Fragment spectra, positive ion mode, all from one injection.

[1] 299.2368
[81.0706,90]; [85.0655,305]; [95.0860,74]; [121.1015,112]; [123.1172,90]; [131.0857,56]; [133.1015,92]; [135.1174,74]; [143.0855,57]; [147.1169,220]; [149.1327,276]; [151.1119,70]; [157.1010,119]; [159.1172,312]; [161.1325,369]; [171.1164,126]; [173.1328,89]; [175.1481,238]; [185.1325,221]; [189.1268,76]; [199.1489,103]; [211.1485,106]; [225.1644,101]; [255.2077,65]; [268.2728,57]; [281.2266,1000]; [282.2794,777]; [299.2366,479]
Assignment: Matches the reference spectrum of pregnenolone. Formula C21H32O2, ion [M+H-H2O]+, structure CC(=O)C1CCC2C3CC=C4CC(O)CCC4(C)C3CCC12C. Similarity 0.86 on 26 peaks. Eluted at 6.4 min.
Peak formulas, by exact mass: 299.2366 precursor; 281.2266 C21H29+ loss of H2O; 225.1644 C17H21+ loss of C4H10O; 211.1485 C16H19+ loss of C5H12O; 199.1489 C15H19+; 185.1325 C14H17+; 175.1481 C13H19+; 173.1328 C13H17+; 171.1164 C13H15+; 161.1325 C12H17+; 159.1172 C12H15+; 157.1010 C12H13+; 151.1119 C10H15O+; 149.1327 C11H17+; 147.1169 C11H15+; 143.0855 C11H11+; 135.1174 C10H15+; 133.1015 C10H13+; 131.0857 C10H11+; 123.1172 C9H15+; 121.1015 C9H13+; 95.0860 C7H11+; 85.0655 C5H9O+; 81.0706 C6H9+

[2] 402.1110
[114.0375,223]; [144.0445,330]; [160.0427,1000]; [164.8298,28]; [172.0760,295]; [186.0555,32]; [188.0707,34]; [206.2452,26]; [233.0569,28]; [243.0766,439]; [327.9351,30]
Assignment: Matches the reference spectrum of oxacillin. Formula C19H19N3O5S, ion [M+H]+, structure Cc1onc(-c2ccccc2)c1C(=O)NC1C(=O)N2C1SC(C)(C)C2C(=O)O. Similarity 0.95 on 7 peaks. Eluted at 4.9 min.
Peak formulas, by exact mass: 243.0766 C13H11N2O3+; 188.0707 C11H10NO2+ (piece *C(=O)c1c(-c2ccccc2)noc1C); 172.0760 C11H10NO+; 160.0427 C6H10NO2S+; 144.0445 C9H6NO+; 114.0375 C5H8NS+

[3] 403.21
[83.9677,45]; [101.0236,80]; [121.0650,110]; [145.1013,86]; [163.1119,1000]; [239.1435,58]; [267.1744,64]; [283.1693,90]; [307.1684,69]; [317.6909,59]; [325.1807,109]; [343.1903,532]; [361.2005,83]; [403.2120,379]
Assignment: C23H30O6, [M+H]+: Cortisone acetate or an isomer (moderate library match). CC(=O)OCC(=O)C1(O)CCC2C3CCC4=CC(=O)CCC4(C)C3C(=O)CC21C The spectrum does not separate it from CC(=O)OCC(=O)C1(O)CCC2C3CC=C4CC(=O)CCC4(C)C3C(=O)CC21C. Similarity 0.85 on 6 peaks. Eluted at 5.2 min.
Peak formulas, by exact mass: 403.2120 precursor; 361.2005 C21H29O5+ loss of C2H2O; 343.1903 C21H27O4+ loss of C2H4O2; 325.1807 C21H25O3+ loss of C2H6O3; 283.1693 C19H23O2+; 163.1119 C11H15O+; 121.0650 C8H9O+

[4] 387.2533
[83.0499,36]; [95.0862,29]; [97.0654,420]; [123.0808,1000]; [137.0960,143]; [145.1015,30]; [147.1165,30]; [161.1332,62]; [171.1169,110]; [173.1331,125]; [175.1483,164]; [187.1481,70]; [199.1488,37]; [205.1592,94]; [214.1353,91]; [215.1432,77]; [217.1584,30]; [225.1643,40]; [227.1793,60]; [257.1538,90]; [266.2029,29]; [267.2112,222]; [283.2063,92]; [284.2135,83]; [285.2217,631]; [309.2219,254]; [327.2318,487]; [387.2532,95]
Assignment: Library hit: Medroxyprogesterone acetate; C24H34O4; [M+H]+; CC(=O)OC1(C(C)=O)CCC2C3CC(C)C4=CC(=O)CCC4(C)C3CCC21C. Eluted at 6.5 min.
Peak formulas, by exact mass: 387.2532 precursor; 327.2318 C22H31O2+ (piece *C1(C(C)=O)CCC2C3CC(C)C4=CC(=O)CCC4(C)C3CCC21C); 309.2219 C22H29O+ loss of C2H6O3; 285.2217 C20H29O+; 283.2063 C20H27O+; 267.2112 C20H27+; 257.1538 C17H21O2+; 227.1793 C17H23+; 225.1643 C17H21+; 217.1584 C15H21O+; 215.1432 C15H19O+; 205.1592 C14H21O+; 199.1488 C15H19+; 187.1481 C14H19+; 175.1483 C13H19+; 173.1331 C13H17+; 171.1169 C13H15+; 161.1332 C12H17+; 147.1165 C11H15+; 145.1015 C11H13+; 137.0960 C9H13O+; 123.0808 C8H11O+; 97.0654 C6H9O+; 95.0862 C7H11+; 83.0499 C5H7O+

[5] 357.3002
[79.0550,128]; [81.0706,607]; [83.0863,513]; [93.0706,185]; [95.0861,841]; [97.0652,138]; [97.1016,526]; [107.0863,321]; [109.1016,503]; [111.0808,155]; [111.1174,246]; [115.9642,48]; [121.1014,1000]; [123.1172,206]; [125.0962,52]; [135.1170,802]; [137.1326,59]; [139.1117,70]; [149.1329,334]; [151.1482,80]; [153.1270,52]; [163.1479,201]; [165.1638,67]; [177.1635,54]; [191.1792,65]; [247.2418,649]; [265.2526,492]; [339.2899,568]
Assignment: [M+H]+ of MG 18:1, C21H40O4; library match, given at the level the spectrum supports. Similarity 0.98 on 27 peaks. Eluted at 8.1 min.
Peak formulas, by exact mass: 339.2899 C21H39O3+ loss of H2O; 265.2526 C18H33O+ loss of C3H8O3; 247.2418 C18H31+; 191.1792 C14H23+; 177.1635 C13H21+; 165.1638 C12H21+; 163.1479 C12H19+; 153.1270 C10H17O+; 151.1482 C11H19+; 149.1329 C11H17+; 139.1117 C9H15O+; 137.1326 C10H17+; 135.1170 C10H15+; 125.0962 C8H13O+; 123.1172 C9H15+; 121.1014 C9H13+; 111.1174 C8H15+; 111.0808 C7H11O+; 109.1016 C8H13+; 107.0863 C8H11+; 97.1016 C7H13+; 97.0652 C6H9O+; 95.0861 C7H11+; 93.0706 C7H9+; 83.0863 C6H11+; 81.0706 C6H9+

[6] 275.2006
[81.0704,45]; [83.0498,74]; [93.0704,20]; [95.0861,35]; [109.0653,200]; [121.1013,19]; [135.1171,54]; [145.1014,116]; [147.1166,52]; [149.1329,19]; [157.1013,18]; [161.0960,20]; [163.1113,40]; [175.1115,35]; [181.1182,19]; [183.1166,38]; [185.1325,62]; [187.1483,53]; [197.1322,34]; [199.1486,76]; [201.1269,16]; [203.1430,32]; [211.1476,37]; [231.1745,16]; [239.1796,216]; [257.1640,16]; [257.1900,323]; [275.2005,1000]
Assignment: C18H26O2, seen as [M+H]+. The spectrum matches Nandrolone, C1CC2C(=CC1=O)CCC1C2CCC2(C)C(O)CCC12 (MSI level 2). Ambiguous: CC12CCC3C4=C(CCC3C1CCC2O)CC(=O)CC4 fits too. Eluted at 5.2 min.
Peak formulas, by exact mass: 275.2005 precursor; 257.1900 C18H25O+ loss of H2O; 239.1796 C18H23+ loss of 2 H2O; 231.1745 C16H23O+ loss of C2H4O; 203.1430 C14H19O+ loss of C4H8O; 199.1486 C15H19+ loss of C3H8O2; 197.1322 C15H17+ loss of C3H10O2; 187.1483 C14H19+ loss of C4H8O2; 185.1325 C14H17+ loss of C4H10O2; 175.1115 C12H15O+; 163.1113 C11H15O+; 161.0960 C11H13O+; 157.1013 C12H13+; 149.1329 C11H17+; 147.1166 C11H15+; 145.1014 C11H13+; 135.1171 C10H15+; 121.1013 C9H13+; 109.0653 C7H9O+; 95.0861 C7H11+; 93.0704 C7H9+; 83.0498 C5H7O+; 81.0704 C6H9+

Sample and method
Acquired on: Q Exactive
Sample metadata: method: Q Exactive; material: mixture of 137 standard compounds; dose: 100 nM; run type: standard
Study: 137 Standarts QE No Background
